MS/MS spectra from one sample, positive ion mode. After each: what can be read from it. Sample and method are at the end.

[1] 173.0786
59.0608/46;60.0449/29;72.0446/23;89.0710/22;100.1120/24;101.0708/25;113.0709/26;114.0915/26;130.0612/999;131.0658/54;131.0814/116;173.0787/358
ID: No annotation. RT 428 s.

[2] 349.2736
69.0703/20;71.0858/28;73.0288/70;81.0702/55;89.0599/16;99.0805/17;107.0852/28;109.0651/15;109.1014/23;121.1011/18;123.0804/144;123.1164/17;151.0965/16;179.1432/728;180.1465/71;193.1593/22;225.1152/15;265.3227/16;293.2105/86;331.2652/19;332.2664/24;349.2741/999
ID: The ion is C22H37O3+. RT 359 s.
Fragment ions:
73.0288 = C3H5O2+
81.0702 = C6H9+
123.0804 = C8H11O+
179.1432 = C12H19O+
293.2105 = C18H29O3+ (C4H8 lost)
349.2741 = precursor

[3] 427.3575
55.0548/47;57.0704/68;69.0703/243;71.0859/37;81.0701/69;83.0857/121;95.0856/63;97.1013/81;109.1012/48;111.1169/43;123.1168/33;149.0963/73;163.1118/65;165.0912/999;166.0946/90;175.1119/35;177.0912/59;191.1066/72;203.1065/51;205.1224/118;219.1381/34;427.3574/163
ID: The ion is C29H47O2+. RT 343 s.
Fragment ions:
55.0548 = C4H7+
57.0704 = C4H9+
69.0703 = C5H9+
81.0701 = C6H9+
83.0857 = C6H11+
95.0856 = C7H11+
97.1013 = C7H13+
109.1012 = C8H13+
111.1169 = C8H15+
149.0963 = C10H13O+
163.1118 = C11H15O+
165.0912 = C10H13O2+
177.0912 = C11H13O2+
191.1066 = C12H15O2+
203.1065 = C13H15O2+
205.1224 = C13H17O2+
427.3574 = precursor

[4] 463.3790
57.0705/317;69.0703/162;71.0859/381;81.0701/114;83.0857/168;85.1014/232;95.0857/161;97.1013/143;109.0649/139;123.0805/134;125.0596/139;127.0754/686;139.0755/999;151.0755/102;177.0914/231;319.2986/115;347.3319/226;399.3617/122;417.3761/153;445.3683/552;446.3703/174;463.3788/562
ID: The ion is C29H51O4+. RT 362 s.
Fragment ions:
57.0705 = C4H9+
69.0703 = C5H9+
71.0859 = C5H11+
81.0701 = C6H9+
83.0857 = C6H11+
85.1014 = C6H13+
95.0857 = C7H11+
97.1013 = C7H13+
109.0649 = C7H9O+
123.0805 = C8H11O+
125.0596 = C7H9O2+
127.0754 = C7H11O2+
139.0755 = C8H11O2+
151.0755 = C9H11O2+
177.0914 = C11H13O2+
319.2986 = C22H39O+
347.3319 = C24H43O+
399.3617 = C28H47O+ (CH2O2 + H2O lost)
445.3683 = C29H49O3+ (H2O lost)
463.3788 = precursor

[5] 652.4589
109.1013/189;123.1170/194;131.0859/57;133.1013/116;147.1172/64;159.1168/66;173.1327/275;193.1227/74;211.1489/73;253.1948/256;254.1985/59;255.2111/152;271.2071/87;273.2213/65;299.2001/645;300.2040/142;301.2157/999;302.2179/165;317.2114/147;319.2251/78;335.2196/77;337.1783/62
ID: Ion C40H62NO6+, likely [M+NH4]+ of C40H58O6; structure open. RT 340 s.
Fragment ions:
109.1013 = C8H13+
123.1170 = C9H15+
131.0859 = C10H11+
133.1013 = C10H13+
147.1172 = C11H15+
159.1168 = C12H15+
173.1327 = C13H17+
193.1227 = C12H17O2+
211.1489 = C16H19+
253.1948 = C19H25+
255.2111 = C19H27+
271.2071 = C19H27O+
273.2213 = C19H29O+
299.2001 = C20H27O2+
301.2157 = C20H29O2+
317.2114 = C20H29O3+
319.2251 = C20H31O3+
337.1783 = C22H25O3+

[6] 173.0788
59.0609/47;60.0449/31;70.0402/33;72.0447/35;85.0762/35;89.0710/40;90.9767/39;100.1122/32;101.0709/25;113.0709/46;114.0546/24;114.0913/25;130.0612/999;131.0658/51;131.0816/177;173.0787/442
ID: Unassigned. RT 439 s.

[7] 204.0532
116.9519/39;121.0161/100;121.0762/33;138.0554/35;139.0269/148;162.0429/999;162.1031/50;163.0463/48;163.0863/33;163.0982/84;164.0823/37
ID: Ion C8H11KN3O+, likely [M+K]+ of C8H11N3O; structure open. Likely class: Organonitrogen compounds. Another ion of the same compound would help confirm this. RT 396 s.
Fragment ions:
121.0161 = C4H6KN2+ (C4H5NO lost)
139.0269 = C4H8KN2O+ (C4H3N lost)
162.0429 = C6H9KN3+ (C2H2O lost)

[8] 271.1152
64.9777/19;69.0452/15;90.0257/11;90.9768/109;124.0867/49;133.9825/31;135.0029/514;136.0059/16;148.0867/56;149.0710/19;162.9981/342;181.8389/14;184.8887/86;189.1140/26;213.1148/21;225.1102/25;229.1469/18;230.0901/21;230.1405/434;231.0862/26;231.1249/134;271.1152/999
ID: Not annotated. RT 453 s.

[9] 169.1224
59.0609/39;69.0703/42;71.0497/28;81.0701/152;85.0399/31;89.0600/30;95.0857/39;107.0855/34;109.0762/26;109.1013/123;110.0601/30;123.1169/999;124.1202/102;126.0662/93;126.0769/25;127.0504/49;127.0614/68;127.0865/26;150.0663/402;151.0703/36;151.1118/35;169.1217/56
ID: Ion C10H17O2+, likely [M+H]+ of C10H16O2; structure open. RT 342 s.
Chance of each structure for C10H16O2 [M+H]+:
Geranic acid, CC(C)=CCCC(C)=CC(=O)O, p=0.36
CC1COC(=O)C2C(C)CCC12, p=0.11
Chrysanthemic acid, CC(C)=CC1C(C(=O)O)C1(C)C, p=0.08
2-tert-butyl-4-methyl-2,3-dihydropyran-6-one, CC1=CC(=O)OC(C(C)(C)C)C1, p=0.04
6,6-dimethyl-3-propan-2-ylideneoxan-2-one, CC(C)=C1CCC(C)(C)OC1=O, p=0.03
something else, p=0.38
Fragment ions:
69.0703 = C5H9+
81.0701 = C6H9+ (C4H8O2 lost)
109.1013 = C8H13+ (C2H4O2 lost)
123.1169 = C9H15+ (CH2O2 lost)
169.1217 = precursor

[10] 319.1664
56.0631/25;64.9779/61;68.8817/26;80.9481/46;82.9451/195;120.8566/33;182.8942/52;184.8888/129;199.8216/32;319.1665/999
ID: Unassigned. RT 458 s.

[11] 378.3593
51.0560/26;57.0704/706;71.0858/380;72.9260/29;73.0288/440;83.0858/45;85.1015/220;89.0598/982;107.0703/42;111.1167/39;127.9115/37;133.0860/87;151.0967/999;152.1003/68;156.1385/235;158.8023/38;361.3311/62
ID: The ion is C21H48NO4+. RT 349 s.
Fragment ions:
57.0704 = C4H9+
71.0858 = C5H11+
73.0288 = C3H5O2+
83.0858 = C6H11+
85.1015 = C6H13+
107.0703 = C4H11O3+
151.0967 = C6H15O4+
156.1385 = C9H18NO+
361.3311 = C21H45O4+ (NH3 lost)

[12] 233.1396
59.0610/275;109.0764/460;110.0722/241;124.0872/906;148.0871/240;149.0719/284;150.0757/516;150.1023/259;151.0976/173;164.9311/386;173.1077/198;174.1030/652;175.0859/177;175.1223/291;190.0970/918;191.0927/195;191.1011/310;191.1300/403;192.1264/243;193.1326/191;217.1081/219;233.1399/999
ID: Ion formula probably C12H17N4O+. Another ion of the same compound would help confirm this. RT 462 s.
Fragment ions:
59.0610 = C2H7N2+
109.0764 = C6H9N2+
110.0722 = C5H8N3+
124.0872 = C6H10N3+
148.0871 = C8H10N3+ (C4H7NO lost)
149.0719 = C8H9N2O+ (C4H8N2 lost)
150.1023 = C8H12N3+ (C4H5NO lost)
151.0976 = C7H11N4+ (C5H6O lost)
173.1077 = C11H13N2+ (CH4N2O lost)
174.1030 = C10H12N3+ (C2H5NO lost)
175.0859 = C10H11N2O+ (C2H6N2 lost)
175.1223 = C11H15N2+ (CH2N2O lost)
190.0970 = C10H12N3O+ (C2H5N lost)
191.0927 = C9H11N4O+ (C3H6 lost)
191.1300 = C10H15N4+ (C2H2O lost)
192.1264 = C11H16N2O+•
193.1326 = C11H17N2O+ (CN2 lost)
217.1081 = C11H13N4O+ (CH4 lost)
233.1399 = precursor

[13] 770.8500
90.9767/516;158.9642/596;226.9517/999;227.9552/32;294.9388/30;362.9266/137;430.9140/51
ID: Not annotated. RT 461 s.

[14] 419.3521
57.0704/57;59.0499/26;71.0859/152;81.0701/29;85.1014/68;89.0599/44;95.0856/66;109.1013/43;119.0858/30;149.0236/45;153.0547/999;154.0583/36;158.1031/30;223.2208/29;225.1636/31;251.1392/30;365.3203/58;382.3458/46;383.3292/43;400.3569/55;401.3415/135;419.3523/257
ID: Ion C27H47O3+, likely [M+H]+ of C27H46O3; structure open. RT 355 s.
Fragment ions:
57.0704 = C4H9+
71.0859 = C5H11+
85.1014 = C6H13+
95.0856 = C7H11+
109.1013 = C8H13+
153.0547 = C8H9O3+
365.3203 = C27H41+ (3 H2O lost)
383.3292 = C27H43O+ (2 H2O lost)
401.3415 = C27H45O2+ (H2O lost)
419.3523 = precursor

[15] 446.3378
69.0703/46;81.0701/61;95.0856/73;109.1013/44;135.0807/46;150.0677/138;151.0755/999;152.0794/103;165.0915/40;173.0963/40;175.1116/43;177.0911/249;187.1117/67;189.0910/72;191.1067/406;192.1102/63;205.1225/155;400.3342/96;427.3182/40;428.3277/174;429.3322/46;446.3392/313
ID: Ion C26H44N3O3+; neutral C26H43N3O3, RDBE 7; structure open. RT 359 s.
Fragment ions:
69.0703 = C5H9+
81.0701 = C6H9+
95.0856 = C7H11+
109.1013 = C8H13+
135.0807 = C9H11O+
150.0677 = C9H10O2+•
151.0755 = C9H11O2+
173.0963 = C12H13O+
175.1116 = C12H15O+
177.0911 = C11H13O2+
187.1117 = C13H15O+
189.0910 = C12H13O2+
191.1067 = C12H15O2+
205.1225 = C13H17O2+
400.3342 = C25H42N3O+ (CH2O2 lost)
428.3277 = C26H42N3O2+ (H2O lost)
446.3392 = precursor

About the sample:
Source: Rattus norvegicus
Instrument: Q Exactive
Material: feces
Project: ONR RatStudy
